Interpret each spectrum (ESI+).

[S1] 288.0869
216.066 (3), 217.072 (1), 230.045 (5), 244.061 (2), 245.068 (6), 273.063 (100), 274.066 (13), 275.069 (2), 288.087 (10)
Likely formula C15H13NO5 ([M+H]+, ion C15H14NO5+). Estimated probability 1.00. Retention 5.1 min.
Annotated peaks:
  230.045 C12H8NO4+ (C3H6O lost)
  273.063 C14H11NO5+•
  288.087 C15H14NO5+ precursor

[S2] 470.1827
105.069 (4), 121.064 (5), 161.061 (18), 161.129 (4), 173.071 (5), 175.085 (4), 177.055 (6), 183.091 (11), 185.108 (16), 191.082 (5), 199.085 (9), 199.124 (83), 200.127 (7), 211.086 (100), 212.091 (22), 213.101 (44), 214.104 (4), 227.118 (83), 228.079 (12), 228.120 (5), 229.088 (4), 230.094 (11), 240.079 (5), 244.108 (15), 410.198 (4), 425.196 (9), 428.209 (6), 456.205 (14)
The ion is C26H24N5O4+. Another ion of the same compound would help confirm this. Estimated probability 0.96. Retention 5.3 min.
Annotated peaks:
  161.061 C10H9O2+
  173.071 C10H9N2O+
  177.055 C10H9O3+
  183.091 C12H11N2+
  191.082 C10H11N2O2+
  211.086 C13H11N2O+
  227.118 C14H15N2O+
  228.079 C14H12O3+•
  230.094 C14H14O3+•
  244.108 C13H14N3O2+

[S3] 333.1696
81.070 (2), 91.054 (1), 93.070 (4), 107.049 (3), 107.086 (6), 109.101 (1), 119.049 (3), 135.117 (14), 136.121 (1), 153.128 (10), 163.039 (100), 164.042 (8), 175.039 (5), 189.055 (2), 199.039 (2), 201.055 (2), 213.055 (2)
The ion is C19H25O5+. Estimated probability 1.00. Retention 5.2 min.
Annotated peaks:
  107.086 C8H11+
  135.117 C10H15+
  153.128 C10H17O+
  163.039 C9H7O3+
  175.039 C10H7O3+

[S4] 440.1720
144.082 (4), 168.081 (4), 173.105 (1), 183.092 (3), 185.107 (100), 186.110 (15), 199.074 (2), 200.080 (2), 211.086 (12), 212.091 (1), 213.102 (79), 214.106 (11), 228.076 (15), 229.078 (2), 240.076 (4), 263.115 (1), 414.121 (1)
Level 3: related to the [M+H-H2O]+ ion of BRD-K35234321-001-01-9, CC1C(=O)N2c3ccccc3C3(O)CC4C(=O)NC(C)(c5nc6ccccc6c(=O)n54)N1C23, with +CH2 (+14.0157 Da). That gives C25H22N5O3+. Most simply one more CH2 (methylated form or homolog), position undetermined. Retention 5.3 min.
Annotated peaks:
  144.082 C10H10N+
  168.081 C12H10N+
  183.092 C12H11N2+
  185.107 C12H13N2+
  213.102 C13H13N2O+
  228.076 C12H10N3O2+
  240.076 C13H10N3O2+

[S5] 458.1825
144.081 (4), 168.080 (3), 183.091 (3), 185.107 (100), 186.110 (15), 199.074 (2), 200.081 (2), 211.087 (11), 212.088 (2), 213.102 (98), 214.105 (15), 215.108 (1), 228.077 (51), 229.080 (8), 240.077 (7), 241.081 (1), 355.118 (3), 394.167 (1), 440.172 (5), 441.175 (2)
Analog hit: Scequinadoline I | CC(C)C1(O)NC(=O)C(CC2(O)c3ccccc3N3C(=O)C(C)(C)NC32)n2c1nc1ccccc1c2=O | [M+H-H2O]+ | delta -28.0313 | -C2H4. That gives C25H24N5O4+. Retention 5.1 min.
Annotated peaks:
  144.081 C10H10N+
  168.080 C12H10N+
  183.091 C12H11N2+
  185.107 C12H13N2+
  211.087 C13H11N2O+
  213.102 C13H13N2O+
  228.077 C12H10N3O2+
  240.077 C13H10N3O2+
  355.118 C21H15N4O2+
  394.167 C24H20N5O+ (CH2O2 + H2O lost)
  440.172 C25H22N5O3+ (H2O lost)

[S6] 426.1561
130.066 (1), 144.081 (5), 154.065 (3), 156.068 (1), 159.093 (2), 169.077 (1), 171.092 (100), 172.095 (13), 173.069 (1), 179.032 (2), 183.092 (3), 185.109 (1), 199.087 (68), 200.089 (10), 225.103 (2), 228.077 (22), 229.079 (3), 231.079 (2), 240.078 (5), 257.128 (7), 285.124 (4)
The ion is C24H20N5O3+. Class: Diazanaphthalenes. Estimated probability 1.00. Retention 5.1 min.
Annotated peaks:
  144.081 C10H10N+
  171.092 C11H11N2+
  199.087 C12H11N2O+
  228.077 C12H10N3O2+
  240.078 C13H10N3O2+
Possible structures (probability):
  BRD-K35234321-001-01-9, CC1C(=O)N2c3ccccc3C3(O)CC4C(=O)NC(C)(c5nc6ccccc6c(=O)n54)N1C23 as [M+H-H2O]+ (0.36)
  Fumiquinazoline, CC1NC2N(C1=O)c1ccccc1C21CC2C(=O)NC(C)(O1)c1nc3ccccc3c(=O)n12 as [M+H-H2O]+ (0.13)
  O=C1NC2c3nc4ccccc4c(=O)n3C1CC21c2ccccc2N2C(=O)C3(CC3)NC21 as [M+H]+ (in silico) (0.04)
  other (0.47)

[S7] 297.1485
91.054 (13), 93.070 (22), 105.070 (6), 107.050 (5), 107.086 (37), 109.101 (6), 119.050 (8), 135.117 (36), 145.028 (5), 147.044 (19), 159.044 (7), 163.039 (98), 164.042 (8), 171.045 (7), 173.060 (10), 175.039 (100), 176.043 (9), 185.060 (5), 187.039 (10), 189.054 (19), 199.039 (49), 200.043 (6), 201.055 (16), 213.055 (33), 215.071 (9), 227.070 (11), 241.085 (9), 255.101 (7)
The ion is C19H21O3+. Class: Prenol lipids. Estimated probability 1.00. Retention 5.2 min.
Annotated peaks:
  91.054 C7H7+
  93.070 C7H9+
  105.070 C8H9+
  107.050 C7H7O+
  107.086 C8H11+
  109.101 C8H13+
  119.050 C8H7O+
  135.117 C10H15+
  145.028 C9H5O2+
  147.044 C9H7O2+
  159.044 C10H7O2+
  163.039 C9H7O3+
  171.045 C11H7O2+
  173.060 C11H9O2+
  175.039 C10H7O3+
  185.060 C12H9O2+
  187.039 C11H7O3+
  189.054 C11H9O3+
  199.039 C12H7O3+ (C7H14 lost)
  201.055 C12H9O3+ (C7H12 lost)
  213.055 C13H9O3+ (C6H12 lost)
  215.071 C13H11O3+ (C6H10 lost)
  227.070 C14H11O3+ (C5H10 lost)
  241.085 C15H13O3+ (C4H8 lost)

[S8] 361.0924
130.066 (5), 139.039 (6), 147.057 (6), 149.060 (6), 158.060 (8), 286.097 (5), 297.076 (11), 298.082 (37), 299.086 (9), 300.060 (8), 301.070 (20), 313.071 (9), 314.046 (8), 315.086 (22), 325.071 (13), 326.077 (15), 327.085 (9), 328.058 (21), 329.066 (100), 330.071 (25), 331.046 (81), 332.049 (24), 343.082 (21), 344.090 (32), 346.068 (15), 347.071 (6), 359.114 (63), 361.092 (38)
Likely formula C18H16O8 ([M+H]+, ion C18H17O8+). Estimated probability 0.98. Retention 5.1 min.
Annotated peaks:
  139.039 C7H7O3+
  149.060 C9H9O2+
  297.076 C17H13O5+ (CH2O2 + H2O lost)
  301.070 C16H13O6+ (C2H4O2 lost)
  313.071 C17H13O6+ (CH4O2 lost)
  315.086 C17H15O6+ (CH2O2 lost)
  325.071 C18H13O6+ (2 H2O lost)
  328.058 C17H12O7+•
  329.066 C17H13O7+ (CH4O lost)
  343.082 C18H15O7+ (H2O lost)
  344.090 C18H16O7+•
  346.068 C17H14O8+•
  361.092 C18H17O8+ precursor

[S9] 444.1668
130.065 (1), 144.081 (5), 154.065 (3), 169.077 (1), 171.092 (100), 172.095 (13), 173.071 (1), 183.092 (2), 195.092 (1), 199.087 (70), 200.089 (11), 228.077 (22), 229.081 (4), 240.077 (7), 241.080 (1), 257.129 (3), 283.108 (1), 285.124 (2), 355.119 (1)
Likely formula C24H21N5O4 ([M+H]+, ion C24H22N5O4+). Class: Diazanaphthalenes. Estimated probability 0.93. Retention 5.1 min.
Annotated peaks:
  144.081 C10H10N+
  171.092 C11H11N2+
  199.087 C12H11N2O+
  228.077 C12H10N3O2+
  240.077 C13H10N3O2+
Possible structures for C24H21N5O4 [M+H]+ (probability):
  BRD-K35234321-001-01-9, CC1C(=O)N2c3ccccc3C3(O)CC4C(=O)NC(C)(c5nc6ccccc6c(=O)n54)N1C23 (0.30)
  CC1NC2N(C1=O)c1ccccc1C21CC2c3nc4ccccc4c(=O)n3C(O1)C(=O)N2C (0.04)
  Fumiquinazoline, CC1NC2N(C1=O)c1ccccc1C21CC2C(=O)NC(C)(O1)c1nc3ccccc3c(=O)n12 (0.03)
  other (0.63)

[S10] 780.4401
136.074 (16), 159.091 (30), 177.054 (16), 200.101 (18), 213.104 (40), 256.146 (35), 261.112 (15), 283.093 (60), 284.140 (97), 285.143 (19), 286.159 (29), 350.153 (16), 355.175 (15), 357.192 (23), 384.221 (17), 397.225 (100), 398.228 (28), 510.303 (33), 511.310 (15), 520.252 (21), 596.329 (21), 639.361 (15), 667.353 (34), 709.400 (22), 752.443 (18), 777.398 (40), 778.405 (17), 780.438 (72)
Likely formula C39H57N9O8 ([M+H]+, ion C39H58N9O8+). Class: Carboxylic acids and derivatives. Estimated probability 0.90. Retention 5.4 min.
Annotated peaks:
  136.074 C6H8N4+•
  159.091 C10H11N2+
  177.054 C10H9O3+
  256.146 C17H20O2+•
  261.112 C15H17O4+
  283.093 C12H15N2O6+
  284.140 C16H18N3O2+
  355.175 C18H27O7+
  384.221 C12H30N7O7+
  510.303 C23H40N7O6+
  520.252 C23H34N7O7+
  596.329 C29H42N9O5+
  639.361 C32H47N8O6+
  752.443 C38H58N9O7+ (CO lost)
  780.438 C39H58N9O8+ precursor

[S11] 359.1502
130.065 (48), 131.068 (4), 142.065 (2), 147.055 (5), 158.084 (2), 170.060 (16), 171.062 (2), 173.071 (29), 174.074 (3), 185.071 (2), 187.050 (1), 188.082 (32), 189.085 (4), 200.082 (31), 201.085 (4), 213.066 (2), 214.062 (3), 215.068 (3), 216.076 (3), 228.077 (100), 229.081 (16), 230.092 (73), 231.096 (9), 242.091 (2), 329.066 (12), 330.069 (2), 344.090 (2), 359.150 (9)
Likely formula C21H18N4O2 ([M+H]+, ion C21H19N4O2+). Class: Diazanaphthalenes. Estimated probability 0.99. Retention 5.2 min.
Annotated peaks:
  130.065 C9H8N+
  147.055 C8H7N2O+
  170.060 C11H8NO+
  173.071 C10H9N2O+
  188.082 C10H10N3O+
  200.082 C11H10N3O+
  228.077 C12H10N3O2+
  230.092 C12H12N3O2+
  359.150 C21H19N4O2+ precursor
Possible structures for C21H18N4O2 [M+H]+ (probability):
  Fumiquinazoline F, CC1N=C(O)C(Cc2c[nH]c3ccccc23)n2c1nc1ccccc1c2=O (0.30)
  CC1C(=O)NC(Cc2c[nH]c3ccccc23)c2nc3ccccc3c(=O)n21 (0.05)
  CC1NC(=O)C(Cn2ccc3ccccc32)n2c1nc1ccccc1c2=O (0.04)
  CN1Cc2nc3ccccc3c(=O)n2C(Cc2c[nH]c3ccccc23)C1=O (in silico) (0.03)
  other (0.58)

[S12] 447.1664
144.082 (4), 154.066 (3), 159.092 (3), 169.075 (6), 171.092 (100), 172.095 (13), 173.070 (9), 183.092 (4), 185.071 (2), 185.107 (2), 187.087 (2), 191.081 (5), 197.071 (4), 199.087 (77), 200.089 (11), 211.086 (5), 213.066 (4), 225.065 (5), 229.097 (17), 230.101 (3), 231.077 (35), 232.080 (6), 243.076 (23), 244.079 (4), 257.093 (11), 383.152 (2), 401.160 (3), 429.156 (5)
Likely formula C24H22N4O5 ([M+H]+, ion C24H23N4O5+). Estimated probability 0.87. Retention 5.3 min.
Annotated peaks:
  171.092 C11H11N2+
  173.070 C10H9N2O+
  191.081 C10H11N2O2+
  197.071 C12H9N2O+
  199.087 C12H11N2O+
  211.086 C13H11N2O+
  225.065 C13H9N2O2+
  229.097 C13H13N2O2+
  231.077 C12H11N2O3+
  243.076 C13H11N2O3+
  257.093 C14H13N2O3+
  429.156 C24H21N4O4+ (H2O lost)
Possible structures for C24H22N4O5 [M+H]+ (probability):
  CC1NC2N(C1=O)c1ccccc1C21CC(n2c(C(C)O)nc3ccccc3c2=O)C(=O)O1 (in silico) (0.16)
  CC1NC2N(C1=O)c1ccccc1C2(O)CC1C(=O)OC(C)c2nc3ccccc3c(=O)n21 (in silico) (0.03)
  other (0.81)

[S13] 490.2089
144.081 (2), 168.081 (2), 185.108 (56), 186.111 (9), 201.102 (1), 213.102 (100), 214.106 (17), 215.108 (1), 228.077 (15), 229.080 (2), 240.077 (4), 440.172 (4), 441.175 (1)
Likely formula C26H27N5O5 ([M+H]+, ion C26H28N5O5+). Class: Diazanaphthalenes. Estimated probability 0.97. Retention 5.3 min.
Annotated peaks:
  185.108 C12H13N2+
  213.102 C13H13N2O+
  228.077 C12H10N3O2+
  440.172 C25H22N5O3+ (CH6O2 lost)
Possible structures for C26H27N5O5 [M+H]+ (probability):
  COC1(C)N=C(O)C(CC2(O)c3ccccc3N3C(=O)C(C)(C)NC32)n2c1nc1ccccc1c2=O (in silico) (0.22)
  other (0.78)

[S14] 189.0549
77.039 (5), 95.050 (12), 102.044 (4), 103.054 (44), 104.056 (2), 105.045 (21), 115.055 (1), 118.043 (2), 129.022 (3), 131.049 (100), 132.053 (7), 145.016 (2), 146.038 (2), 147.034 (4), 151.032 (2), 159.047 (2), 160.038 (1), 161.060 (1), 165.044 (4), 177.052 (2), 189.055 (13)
The ion is C11H9O3+. Possibly formed in the source. Estimated probability 0.95. Retention 5.4 min.
Annotated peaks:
  77.039 C6H5+
  103.054 C8H7+ (C3H2O3 lost)
  131.049 C9H7O+ (C2H2O2 lost)
  189.055 C11H9O3+ precursor

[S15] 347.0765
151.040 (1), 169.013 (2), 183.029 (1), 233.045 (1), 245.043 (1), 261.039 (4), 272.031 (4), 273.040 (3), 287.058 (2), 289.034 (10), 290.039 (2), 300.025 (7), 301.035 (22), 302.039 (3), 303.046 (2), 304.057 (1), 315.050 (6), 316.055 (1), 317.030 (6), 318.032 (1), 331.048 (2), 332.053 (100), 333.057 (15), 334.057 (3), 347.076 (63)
Neutral formula C17H14O8 ([M+H]+); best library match Limocitrin, SMILES COc1cc(-c2oc3c(OC)c(O)cc(O)c3c(=O)c2O)ccc1O. Compound class: Phenylpropanoids and polyketides / Flavonoids. Retention 5.1 min.
Annotated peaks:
  289.034 C14H9O7+ (C3H6O lost)
  301.035 C15H9O7+ (C2H6O lost)
  315.050 C16H11O7+ (CH4O lost)
  317.030 C15H9O8+ (C2H6 lost)
  332.053 C16H12O8+•
  347.076 C17H15O8+ precursor

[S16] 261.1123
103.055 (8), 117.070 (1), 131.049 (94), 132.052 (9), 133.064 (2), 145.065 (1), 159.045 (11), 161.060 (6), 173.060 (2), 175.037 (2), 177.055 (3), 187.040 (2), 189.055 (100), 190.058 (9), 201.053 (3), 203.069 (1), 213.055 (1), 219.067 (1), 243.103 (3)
The ion is C15H17O4+. Class: Coumarins and derivatives. Estimated probability 1.00. Retention 5.3 min.
Annotated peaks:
  103.055 C8H7+
  131.049 C9H7O+
  159.045 C10H7O2+
  161.060 C10H9O2+
  189.055 C11H9O3+ (C4H8O lost)

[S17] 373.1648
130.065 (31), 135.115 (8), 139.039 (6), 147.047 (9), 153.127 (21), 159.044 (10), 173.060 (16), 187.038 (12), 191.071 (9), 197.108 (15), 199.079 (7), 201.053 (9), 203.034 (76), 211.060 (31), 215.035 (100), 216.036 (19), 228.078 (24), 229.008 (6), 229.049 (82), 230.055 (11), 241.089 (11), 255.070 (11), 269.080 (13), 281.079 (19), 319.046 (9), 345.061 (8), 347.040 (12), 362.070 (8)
Likely formula C21H24O6 ([M+H]+, ion C21H25O6+). Estimated probability 0.91. Retention 5.1 min.
Annotated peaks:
  139.039 C7H7O3+
  153.127 C10H17O+
  159.044 C10H7O2+
  173.060 C11H9O2+
  187.038 C11H7O3+
  191.071 C11H11O3+
  203.034 C11H7O4+
  211.060 C10H11O5+
  215.035 C12H7O4+
  228.078 C14H12O3+•
  229.049 C13H9O4+
  269.080 C16H13O4+
Possible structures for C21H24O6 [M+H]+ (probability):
  CC(=CCOc1c2occc2cc2ccc(=O)oc12)CCC(O)C(C)(C)O (0.26)
  6',7'-Dihydroxybergamottin, CC(=CCOc1c2ccoc2cc2oc(=O)ccc12)CCC(O)C(C)(C)O (0.23)
  other (0.51)

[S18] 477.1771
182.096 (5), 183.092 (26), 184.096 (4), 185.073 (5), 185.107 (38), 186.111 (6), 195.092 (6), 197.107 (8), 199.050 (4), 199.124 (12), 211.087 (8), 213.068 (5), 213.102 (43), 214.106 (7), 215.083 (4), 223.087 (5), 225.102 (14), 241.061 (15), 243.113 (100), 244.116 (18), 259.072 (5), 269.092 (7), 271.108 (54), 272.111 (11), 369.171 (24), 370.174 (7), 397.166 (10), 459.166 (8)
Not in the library, but it fragments like Tryptoquivaline Q (CC1(C)NC2N(C1=O)c1ccccc1C2(O)CC(C(=O)O)n1cnc2ccccc2c1=O) offset by +42.0106 = +C2H2O. Ion C25H25N4O6+, neutral C25H24N4O6. The scaffold is a hypothesis. Retention 5.1 min.
Annotated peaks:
  182.096 C13H12N+
  183.092 C12H11N2+
  185.107 C12H13N2+
  197.107 C13H13N2+
  199.124 C13H15N2+
  211.087 C13H11N2O+
  213.102 C13H13N2O+
  225.102 C14H13N2O+
  243.113 C14H15N2O2+
  259.072 C13H11N2O4+
  271.108 C15H15N2O3+
  459.166 C25H23N4O5+ (H2O lost)

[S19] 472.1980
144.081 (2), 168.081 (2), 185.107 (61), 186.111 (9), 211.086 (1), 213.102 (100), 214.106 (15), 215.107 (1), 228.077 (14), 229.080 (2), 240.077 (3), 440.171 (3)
The ion is C26H26N5O4+. Class: Diazanaphthalenes. Estimated probability 1.00. Retention 5.3 min.
Annotated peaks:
  185.107 C12H13N2+
  213.102 C13H13N2O+
  228.077 C12H10N3O2+

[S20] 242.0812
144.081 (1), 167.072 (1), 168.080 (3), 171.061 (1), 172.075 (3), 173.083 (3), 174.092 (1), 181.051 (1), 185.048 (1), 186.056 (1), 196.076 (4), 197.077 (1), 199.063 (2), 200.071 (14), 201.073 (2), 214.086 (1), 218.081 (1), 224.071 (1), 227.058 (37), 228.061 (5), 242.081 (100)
Likely formula C14H11NO3 ([M+H]+, ion C14H12NO3+). Class: Quinolines and derivatives. Estimated probability 1.00. Retention 5.1 min.
Annotated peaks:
  172.075 C11H10NO+ (C3H2O2 lost)
  196.076 C13H10NO+ (CH2O2 lost)
  200.071 C12H10NO2+ (C2H2O lost)
  227.058 C13H9NO3+•
  242.081 C14H12NO3+ precursor
Possible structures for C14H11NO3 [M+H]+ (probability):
  1,3-dihydroxy-N-methylacridone, Cn1c2ccccc2c(=O)c2c(O)cc(O)cc21 (0.49)
  3,8-dihydroxy-5-methylphenanthridin-6-one, Cn1c(=O)c2cc(O)ccc2c2ccc(O)cc21 (0.06)
  1,3-dihydroxy-8-methyl-10H-acridin-9-one, Cc1cccc2[nH]c3cc(O)cc(O)c3c(=O)c12 (0.05)
  other (0.40)

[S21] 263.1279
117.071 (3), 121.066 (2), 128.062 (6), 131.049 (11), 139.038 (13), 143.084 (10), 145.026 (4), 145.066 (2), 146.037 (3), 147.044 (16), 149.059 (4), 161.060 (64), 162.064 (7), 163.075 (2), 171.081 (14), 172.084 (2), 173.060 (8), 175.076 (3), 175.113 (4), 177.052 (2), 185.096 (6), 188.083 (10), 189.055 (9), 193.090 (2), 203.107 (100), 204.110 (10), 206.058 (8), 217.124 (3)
Level 3: related to the [M+H-H2O]+ ion of Sinapyl alcohol, COc1cc(C=CCO)cc(OC)c1O, with +C4H6O (+70.0419 Da). Ion formula C15H19O4+. The link is tentative. Retention 5.2 min.
Annotated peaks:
  131.049 C9H7O+
  161.060 C10H9O2+
  185.096 C13H13O+ (C2H6O3 lost)
  188.083 C12H12O2+•
  203.107 C13H15O2+ (C2H4O2 lost)

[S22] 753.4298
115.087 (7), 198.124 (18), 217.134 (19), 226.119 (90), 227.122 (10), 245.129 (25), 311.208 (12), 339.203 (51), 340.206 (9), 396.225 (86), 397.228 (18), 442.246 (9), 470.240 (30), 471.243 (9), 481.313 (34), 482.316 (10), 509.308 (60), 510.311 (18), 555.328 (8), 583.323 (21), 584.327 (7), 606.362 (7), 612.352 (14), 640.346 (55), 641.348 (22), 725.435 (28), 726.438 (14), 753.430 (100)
Likely formula C38H56N8O8 ([M+H]+, ion C38H57N8O8+). Class: Carboxylic acids and derivatives. Estimated probability 0.97. Retention 5.2 min.
Annotated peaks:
  115.087 C5H11N2O+
  198.124 C9H16N3O2+
  217.134 C13H17N2O+
  226.119 C10H16N3O3+
  245.129 C14H17N2O2+
  311.208 C15H27N4O3+
  339.203 C16H27N4O4+
  396.225 C18H30N5O5+
  470.240 C24H32N5O5+
  481.313 C23H41N6O5+
  509.308 C24H41N6O6+
  555.328 C29H43N6O5+
  583.323 C30H43N6O6+
  606.362 C29H48N7O7+
  640.346 C32H46N7O7+
  725.435 C37H57N8O7+ (CO lost)
  753.430 C38H57N8O8+ precursor

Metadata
Source given for the study: food metagenome
MS platform: maXis
Method: dilution 1x
Extract: ethanol
Material: mold of outer skin of polluted orange
Study: GFOP - Food - Plate16 fruit/veg
